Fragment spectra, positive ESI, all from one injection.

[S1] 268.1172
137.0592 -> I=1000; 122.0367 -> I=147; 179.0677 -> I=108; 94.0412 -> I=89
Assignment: Composition C13H18NO5+; not identified further. Retention time: 7.0 min.

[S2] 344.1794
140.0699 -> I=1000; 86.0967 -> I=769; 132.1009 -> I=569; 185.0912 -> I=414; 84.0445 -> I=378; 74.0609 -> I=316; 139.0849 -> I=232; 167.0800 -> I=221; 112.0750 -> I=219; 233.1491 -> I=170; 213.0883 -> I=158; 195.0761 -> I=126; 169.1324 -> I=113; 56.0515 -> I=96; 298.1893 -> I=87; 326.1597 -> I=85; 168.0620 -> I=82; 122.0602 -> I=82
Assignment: Composition C15H26N3O6+; not identified further. Retention time: 7.0 min.

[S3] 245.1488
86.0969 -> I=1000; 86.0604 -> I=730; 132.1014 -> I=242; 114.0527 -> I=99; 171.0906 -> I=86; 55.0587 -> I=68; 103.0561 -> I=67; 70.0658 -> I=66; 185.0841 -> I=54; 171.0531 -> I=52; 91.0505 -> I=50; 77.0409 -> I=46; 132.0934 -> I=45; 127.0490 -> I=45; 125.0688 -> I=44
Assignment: C11H21N2O4+; most likely C11H20N2O4 as [M+H]+. No structure assigned. Likely class: Carboxylic acids and derivatives. Retention time: 7.1 min.
Structure candidates for C11H20N2O4 [M+H]+, most likely first: hydroxyprolyl-l-leucine, CC(C)CC(NC(=O)C1CC(O)CN1)C(=O)O 0.30; Hydroxyprolyl-Isoleucine, CCC(C)C(NC(=O)C1CC(O)CN1)C(=O)O 0.14; none of these 0.56

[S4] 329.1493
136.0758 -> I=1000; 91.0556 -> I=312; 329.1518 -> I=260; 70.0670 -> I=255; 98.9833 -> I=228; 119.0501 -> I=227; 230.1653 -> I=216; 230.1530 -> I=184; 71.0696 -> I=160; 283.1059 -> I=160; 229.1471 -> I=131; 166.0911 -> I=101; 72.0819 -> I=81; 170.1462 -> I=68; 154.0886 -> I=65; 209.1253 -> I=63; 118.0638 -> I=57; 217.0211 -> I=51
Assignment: C18H21N2O4+; most likely C18H20N2O4 as [M+H]+. No structure assigned. Retention time: 7.1 min.

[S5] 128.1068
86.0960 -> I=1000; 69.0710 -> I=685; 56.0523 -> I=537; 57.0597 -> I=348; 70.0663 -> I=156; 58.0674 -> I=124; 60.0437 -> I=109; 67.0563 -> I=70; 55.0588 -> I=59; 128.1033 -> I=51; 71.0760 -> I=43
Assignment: Composition C7H14NO+; not identified further. Retention time: 7.2 min.

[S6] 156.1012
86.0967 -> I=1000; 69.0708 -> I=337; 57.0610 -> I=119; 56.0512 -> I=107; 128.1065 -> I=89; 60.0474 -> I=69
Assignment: Composition C8H14NO2+; not identified further. Retention time: 7.2 min.
Structure candidates, most likely first: 4-[(2S)-butan-2-yl]-2-methyl-4H-1,3-oxazol-5-one, CCC(C)C1N=C(C)OC1=O as [M+H]+ 0.14; N-Acetyl-allo-isoleucine, CCC(C)C(NC(C)=O)C(=O)O as [M+H-H2O]+ 0.09; CCC1(CC)N=C(C)OC1=O as [M+H]+ (in silico) 0.03; none of these 0.74

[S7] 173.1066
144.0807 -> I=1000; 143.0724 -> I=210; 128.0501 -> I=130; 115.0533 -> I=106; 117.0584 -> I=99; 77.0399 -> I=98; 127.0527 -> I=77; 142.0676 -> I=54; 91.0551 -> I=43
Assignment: Composition C11H13N2+; not identified further. Retention time: 7.2 min.

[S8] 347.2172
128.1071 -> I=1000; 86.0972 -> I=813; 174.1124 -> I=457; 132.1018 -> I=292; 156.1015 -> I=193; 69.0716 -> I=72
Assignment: Composition C16H31N2O6+; not identified further. Likely class: Carboxylic acids and derivatives. Retention time: 7.2 min.
Structure candidates for C8H15NO3 [2M+H]+, most likely first: N-acetyl-l-leucine, CC(=O)NC(CC(C)C)C(=O)O 0.30; N-Acetyl-allo-isoleucine, CCC(C)C(NC(C)=O)C(=O)O 0.05; N-acetyl-d-norleucine, CCCCC(NC(C)=O)C(=O)O 0.04; none of these 0.61

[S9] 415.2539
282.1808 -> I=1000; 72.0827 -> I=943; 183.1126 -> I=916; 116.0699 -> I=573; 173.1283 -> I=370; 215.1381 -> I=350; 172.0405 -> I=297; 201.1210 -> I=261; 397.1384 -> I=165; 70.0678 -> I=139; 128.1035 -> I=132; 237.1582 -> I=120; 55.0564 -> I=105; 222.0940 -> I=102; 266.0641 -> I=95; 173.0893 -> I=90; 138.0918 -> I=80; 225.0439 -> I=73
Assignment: C19H35N4O6+; most likely C19H34N4O6 as [M+H]+. No structure assigned. Retention time: 7.4 min.
Structure candidates for C19H34N4O6 [M+H]+, most likely first: CC(C)C(N)C(=O)NC(C(=O)NC(C(=O)N1CCCC1C(=O)O)C(C)C)C(C)O (in silico) 0.10; none of these 0.90

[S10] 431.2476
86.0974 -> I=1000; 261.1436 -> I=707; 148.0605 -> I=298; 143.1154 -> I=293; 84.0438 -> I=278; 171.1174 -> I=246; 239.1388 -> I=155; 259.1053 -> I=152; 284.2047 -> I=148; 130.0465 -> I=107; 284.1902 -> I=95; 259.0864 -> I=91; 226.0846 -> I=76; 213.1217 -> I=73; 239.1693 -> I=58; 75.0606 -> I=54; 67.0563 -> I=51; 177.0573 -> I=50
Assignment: C19H35N4O7+; most likely C19H34N4O7 as [M+H]+. No structure assigned. Retention time: 7.4 min.
Structure candidates for C19H34N4O7 [M+H]+, most likely first: CCC(C)C(NC(=O)CN)C(=O)NC(C(=O)NC(CCC(=O)O)C(=O)O)C(C)CC (in silico) 0.08; CCC(C)C(NC(=O)CN)C(=O)NC(CC(C)C)C(=O)NC(CCC(=O)O)C(=O)O (in silico) 0.04; CC(C)CC(N)C(=O)NCC(=O)NC(CC(C)C)C(=O)NC(CCC(=O)O)C(=O)O 0.04; none of these 0.84

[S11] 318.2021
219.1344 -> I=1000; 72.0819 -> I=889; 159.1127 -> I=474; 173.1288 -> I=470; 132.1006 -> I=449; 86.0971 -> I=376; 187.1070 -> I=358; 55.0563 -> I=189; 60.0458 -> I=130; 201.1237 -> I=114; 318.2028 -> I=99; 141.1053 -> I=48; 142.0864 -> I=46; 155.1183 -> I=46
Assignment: C14H28N3O5+; most likely C14H27N3O5 as [M+H]+. No structure assigned. Likely class: Polypeptides. Retention time: 7.4 min.
Structure candidates for C14H27N3O5 [M+H]+, most likely first: Val-Ser-Leu, CC(C)CC(NC(=O)C(CO)NC(=O)C(N)C(C)C)C(=O)O 0.30; Val-Ser-Ile, CCC(C)C(NC(=O)C(CO)NC(=O)C(N)C(C)C)C(=O)O 0.09; none of these 0.61

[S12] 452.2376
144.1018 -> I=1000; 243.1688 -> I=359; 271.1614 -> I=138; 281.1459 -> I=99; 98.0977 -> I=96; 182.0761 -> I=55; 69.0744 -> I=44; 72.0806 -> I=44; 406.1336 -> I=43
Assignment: C22H34N3O7+; most likely C22H33N3O7 as [M+H]+. No structure assigned. Likely class: Carboxylic acids and derivatives. Retention time: 7.4 min.

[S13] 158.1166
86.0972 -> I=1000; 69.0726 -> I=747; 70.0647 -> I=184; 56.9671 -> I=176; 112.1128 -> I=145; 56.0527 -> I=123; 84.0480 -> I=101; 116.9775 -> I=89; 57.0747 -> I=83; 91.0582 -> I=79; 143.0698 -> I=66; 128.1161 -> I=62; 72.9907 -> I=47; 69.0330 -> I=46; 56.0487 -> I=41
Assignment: Composition C8H16NO2+; not identified further. Possibly formed in the source. Retention time: 7.5 min.

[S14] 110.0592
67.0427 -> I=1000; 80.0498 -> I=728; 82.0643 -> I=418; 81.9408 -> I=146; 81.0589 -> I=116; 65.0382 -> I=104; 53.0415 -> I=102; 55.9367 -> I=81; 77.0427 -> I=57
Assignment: C6H8NO+; most likely C6H7NO as [M+H]+. No structure assigned. Retention time: 7.5 min.
Structure candidates for C6H7NO [M+H]+, most likely first: Cn1cccc1C=O 0.25; 5-Methyl-1H-pyrrole-2-carbaldehyde, Cc1ccc(C=O)[nH]1 0.11; 4-methyl-1H-pyrrole-2-carbaldehyde, Cc1c[nH]c(C=O)c1 0.10; 4-methyl-1H-pyrrole-3-carbaldehyde, Cc1c[nH]cc1C=O 0.07; none of these 0.47

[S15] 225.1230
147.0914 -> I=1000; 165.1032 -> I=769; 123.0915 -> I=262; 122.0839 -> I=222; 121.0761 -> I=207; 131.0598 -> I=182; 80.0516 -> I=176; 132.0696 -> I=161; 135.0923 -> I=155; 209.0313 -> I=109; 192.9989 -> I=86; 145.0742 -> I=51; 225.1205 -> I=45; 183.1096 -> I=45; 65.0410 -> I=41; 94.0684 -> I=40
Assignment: C11H17N2O3+; most likely C11H16N2O3 as [M+H]+. No structure assigned. Retention time: 7.5 min.

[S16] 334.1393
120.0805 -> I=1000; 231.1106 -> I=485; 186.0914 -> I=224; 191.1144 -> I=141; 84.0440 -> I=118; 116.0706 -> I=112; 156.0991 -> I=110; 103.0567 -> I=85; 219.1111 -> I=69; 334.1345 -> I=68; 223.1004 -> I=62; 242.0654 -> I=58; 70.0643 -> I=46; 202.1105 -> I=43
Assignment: Composition C16H20N3O5+; not identified further. Retention time: 7.6 min.

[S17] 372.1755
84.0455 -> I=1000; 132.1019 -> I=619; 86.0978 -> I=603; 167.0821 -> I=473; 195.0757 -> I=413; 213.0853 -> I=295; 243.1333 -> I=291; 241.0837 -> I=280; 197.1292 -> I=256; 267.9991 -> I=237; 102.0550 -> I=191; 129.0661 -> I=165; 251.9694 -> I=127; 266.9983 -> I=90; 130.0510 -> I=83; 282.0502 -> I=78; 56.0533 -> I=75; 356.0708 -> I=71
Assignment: Composition C16H26N3O7+; not identified further. Retention time: 7.6 min.
Structure candidates for C16H27N3O8 [M+H-H2O]+, most likely first: Glu-Glu-Leu, CC(C)CC(NC(=O)C(CCC(=O)O)NC(=O)C(N)CCC(=O)O)C(=O)O 0.10; Glu-Glu-Ile, CCC(C)C(NC(=O)C(CCC(=O)O)NC(=O)C(N)CCC(=O)O)C(=O)O 0.04; none of these 0.86

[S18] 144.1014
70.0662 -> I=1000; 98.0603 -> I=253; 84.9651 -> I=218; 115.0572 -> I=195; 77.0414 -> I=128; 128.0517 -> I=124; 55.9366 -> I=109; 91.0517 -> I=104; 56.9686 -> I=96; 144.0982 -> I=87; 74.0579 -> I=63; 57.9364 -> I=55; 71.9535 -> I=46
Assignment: Composition C7H14NO2+; not identified further. Retention time: 7.6 min.

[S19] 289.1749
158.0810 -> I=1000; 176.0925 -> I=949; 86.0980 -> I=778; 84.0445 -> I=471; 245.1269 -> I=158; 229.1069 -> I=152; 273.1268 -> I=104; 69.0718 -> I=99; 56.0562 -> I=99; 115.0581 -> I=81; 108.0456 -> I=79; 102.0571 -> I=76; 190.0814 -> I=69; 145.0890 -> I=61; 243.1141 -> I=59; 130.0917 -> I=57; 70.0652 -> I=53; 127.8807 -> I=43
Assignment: C13H25N2O5+; most likely C13H24N2O5 as [M+H]+. No structure assigned. Retention time: 7.7 min.
Structure candidates for C13H24N2O5 [M+H]+, most likely first: CCOC(=O)C(CCC(=O)O)NC(=O)C(N)C(C)CC (in silico) 0.13; none of these 0.87

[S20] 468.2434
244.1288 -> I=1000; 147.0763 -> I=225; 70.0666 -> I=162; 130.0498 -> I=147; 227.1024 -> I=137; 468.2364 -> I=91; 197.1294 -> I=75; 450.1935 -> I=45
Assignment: C21H34N5O7+; most likely C21H33N5O7 as [M+H]+. No structure assigned. Retention time: 7.7 min.
Structure candidates for C21H33N5O7 [M+H]+, most likely first: CCC(C)C(NC(=O)C1CCC(=O)N1)C(=O)N1CCCC1C(=O)NC(CCC(N)=O)C(=O)O (in silico) 0.13; CC(C)CC(NC(=O)C1CCC(=O)N1)C(=O)N1CCCC1C(=O)NC(CCC(N)=O)C(=O)O (in silico) 0.05; none of these 0.82

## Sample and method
Source given for the study: vinegar
Acquired on: Agilent 5977B,  TripleTOF5600
Material: commercial vinegar
Study: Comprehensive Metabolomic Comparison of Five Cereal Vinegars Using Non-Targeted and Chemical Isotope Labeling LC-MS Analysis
